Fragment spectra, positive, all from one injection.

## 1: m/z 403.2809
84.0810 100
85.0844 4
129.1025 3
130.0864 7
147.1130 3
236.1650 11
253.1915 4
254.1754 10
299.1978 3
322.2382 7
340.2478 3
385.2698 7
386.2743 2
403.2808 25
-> Likely formula C20H38N2O6 ([M+H]+, ion C20H39N2O6+). Observed at 177 s.
Fragment ions: 84.0810 C5H10N+ | 130.0864 C6H12NO2+ | 254.1754 C14H24NO3+ | 322.2382 C19H32NO3+ loss of CH7NO3 | 385.2698 C20H37N2O5+ loss of H2O | 403.2808 C20H39N2O6+ (precursor)

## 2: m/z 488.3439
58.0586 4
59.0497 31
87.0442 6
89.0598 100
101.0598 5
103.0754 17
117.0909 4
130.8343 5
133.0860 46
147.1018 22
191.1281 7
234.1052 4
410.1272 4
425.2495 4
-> Likely formula C22H46O10 ([M+NH4]+, ion C22H50NO10+). Class: Organooxygen compounds. Observed at 180 s.
Fragment ions: 59.0497 C3H7O+ | 87.0442 C4H7O2+ | 89.0598 C4H9O2+ | 101.0598 C5H9O2+ | 103.0754 C5H11O2+ | 117.0909 C6H13O2+ | 133.0860 C6H13O3+ | 147.1018 C7H15O3+ | 191.1281 C9H19O4+
Chance of each structure for C22H46O10 [M+NH4]+: CCCOCCOCCOCCOCCOCCOCCOCCOCCOCCOC (0.28) | COCCOCCOCCOCCOCCOCCOCCOCCOCCOC(C)C (0.11) | something else (0.61)

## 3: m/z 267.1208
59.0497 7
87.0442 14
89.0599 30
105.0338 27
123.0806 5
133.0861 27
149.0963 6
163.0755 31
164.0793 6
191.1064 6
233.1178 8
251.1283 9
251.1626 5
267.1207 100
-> The ion is C12H20NaO5+. This ion alone may not settle the call. Observed at 180 s.
Fragment ions: 59.0497 C3H7O+ | 87.0442 C4H7O2+ | 89.0599 C4H9O2+ | 105.0338 C7H5O+ | 123.0806 C8H11O+ | 133.0861 C6H13O3+ | 149.0963 C10H13O+ | 163.0755 C10H11O2+ | 191.1064 C12H15O2+ loss of H5NaO3 | 267.1207 C12H20NaO5+ (precursor)

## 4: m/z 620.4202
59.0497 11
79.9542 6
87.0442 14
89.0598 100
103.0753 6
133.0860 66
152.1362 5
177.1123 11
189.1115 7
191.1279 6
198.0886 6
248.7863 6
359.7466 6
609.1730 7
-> Likely formula C28H58O13 ([M+NH4]+, ion C28H62NO13+). Class: Organooxygen compounds. Observed at 188 s.
Fragment ions: 59.0497 C3H7O+ | 87.0442 C4H7O2+ | 89.0598 C4H9O2+ | 103.0753 C5H11O2+ | 133.0860 C6H13O3+ | 177.1123 C8H17O4+ | 189.1115 C9H17O4+ | 191.1279 C9H19O4+

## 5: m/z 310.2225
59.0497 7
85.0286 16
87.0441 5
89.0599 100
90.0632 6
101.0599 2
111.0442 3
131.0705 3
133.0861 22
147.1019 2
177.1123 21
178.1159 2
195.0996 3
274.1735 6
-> The ion is C14H32NO6+. Class: Organooxygen compounds. Observed at 189 s.
Fragment ions: 59.0497 C3H7O+ | 85.0286 C4H5O2+ | 87.0441 C4H7O2+ | 89.0599 C4H9O2+ | 133.0861 C6H13O3+ | 177.1123 C8H17O4+

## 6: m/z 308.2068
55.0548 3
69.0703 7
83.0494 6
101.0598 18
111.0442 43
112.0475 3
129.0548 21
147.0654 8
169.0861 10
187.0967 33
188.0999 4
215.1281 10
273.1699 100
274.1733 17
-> Likely formula C14H26O6 ([M+NH4]+, ion C14H30NO6+). Class: Fatty Acyls. Observed at 192 s.
Fragment ions: 69.0703 C5H9+ | 83.0494 C5H7O+ | 101.0598 C5H9O2+ | 111.0442 C6H7O2+ | 129.0548 C6H9O3+ | 147.0654 C6H11O4+ | 169.0861 C9H13O3+ | 215.1281 C11H19O4+ loss of C3H11NO2 | 273.1699 C14H25O5+ loss of H2O + NH3

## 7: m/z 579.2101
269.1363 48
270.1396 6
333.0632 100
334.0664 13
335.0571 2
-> Unknown. Observed at 194 s.

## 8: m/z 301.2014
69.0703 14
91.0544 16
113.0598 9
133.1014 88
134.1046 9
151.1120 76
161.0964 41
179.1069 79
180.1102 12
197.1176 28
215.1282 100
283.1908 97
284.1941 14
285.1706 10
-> Likely formula C16H28O5 ([M+H]+, ion C16H29O5+). Observed at 199 s.
Fragment ions: 69.0703 C5H9+ | 91.0544 C7H7+ | 113.0598 C6H9O2+ | 133.1014 C10H13+ | 151.1120 C10H15O+ | 161.0964 C11H13O+ | 197.1176 C11H17O3+ | 215.1282 C11H19O4+ loss of C5H10O | 283.1908 C16H27O4+ loss of H2O | 285.1706 C15H25O5+ loss of CH4

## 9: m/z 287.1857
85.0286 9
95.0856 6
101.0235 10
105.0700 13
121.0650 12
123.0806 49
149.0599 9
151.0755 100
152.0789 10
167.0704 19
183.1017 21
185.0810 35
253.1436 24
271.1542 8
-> Best ion formula, uncertain: C15H27O5+. Observed at 200 s.
Fragment ions: 85.0286 C4H5O2+ | 95.0856 C7H11+ | 101.0235 C4H5O3+ | 105.0700 C8H9+ | 121.0650 C8H9O+ | 123.0806 C8H11O+ | 149.0599 C9H9O2+ | 151.0755 C9H11O2+ | 183.1017 C10H15O3+ | 185.0810 C9H13O4+ | 253.1436 C14H21O4+ loss of CH6O | 271.1542 C14H23O5+ loss of CH4

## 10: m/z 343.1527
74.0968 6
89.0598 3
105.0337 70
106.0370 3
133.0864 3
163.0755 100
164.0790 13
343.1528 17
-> Unknown. Observed at 200 s.

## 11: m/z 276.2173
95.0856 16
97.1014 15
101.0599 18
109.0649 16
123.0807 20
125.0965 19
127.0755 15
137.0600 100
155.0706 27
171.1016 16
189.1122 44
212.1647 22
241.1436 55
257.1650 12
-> The ion is C14H30NO4+. This ion alone may not settle the call. Observed at 203 s.
Fragment ions: 95.0856 C7H11+ | 97.1014 C7H13+ | 101.0599 C5H9O2+ | 109.0649 C7H9O+ | 123.0807 C8H11O+ | 125.0965 C8H13O+ | 127.0755 C7H11O2+ | 137.0600 C8H9O2+ | 189.1122 C9H17O4+ loss of C5H13N | 212.1647 C12H22NO2+ loss of C2H8O2

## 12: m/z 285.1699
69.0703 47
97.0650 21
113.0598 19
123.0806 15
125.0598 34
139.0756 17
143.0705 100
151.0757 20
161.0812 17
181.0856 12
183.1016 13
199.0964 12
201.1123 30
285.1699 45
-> The ion is C15H25O5+. Observed at 203 s.
Fragment ions: 69.0703 C5H9+ | 97.0650 C6H9O+ | 113.0598 C6H9O2+ | 123.0806 C8H11O+ | 125.0598 C7H9O2+ | 139.0756 C8H11O2+ | 143.0705 C7H11O3+ | 151.0757 C9H11O2+ | 161.0812 C7H13O4+ | 181.0856 C10H13O3+ | 183.1016 C10H15O3+ | 199.0964 C10H15O4+ loss of C5H10O | 201.1123 C10H17O4+ loss of C5H8O | 285.1699 C15H25O5+ (precursor)

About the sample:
Source: Mus musculus
Mass spectrometer: Q Exactive
Study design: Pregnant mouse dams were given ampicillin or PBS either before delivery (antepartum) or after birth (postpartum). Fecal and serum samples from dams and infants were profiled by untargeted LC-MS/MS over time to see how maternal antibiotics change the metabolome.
Method: C18 positive mode DDA Q Exactive
Material: serum
Project: Maternal Infant Mouse Antibiotics
Tags: antibiotics, milk
Repository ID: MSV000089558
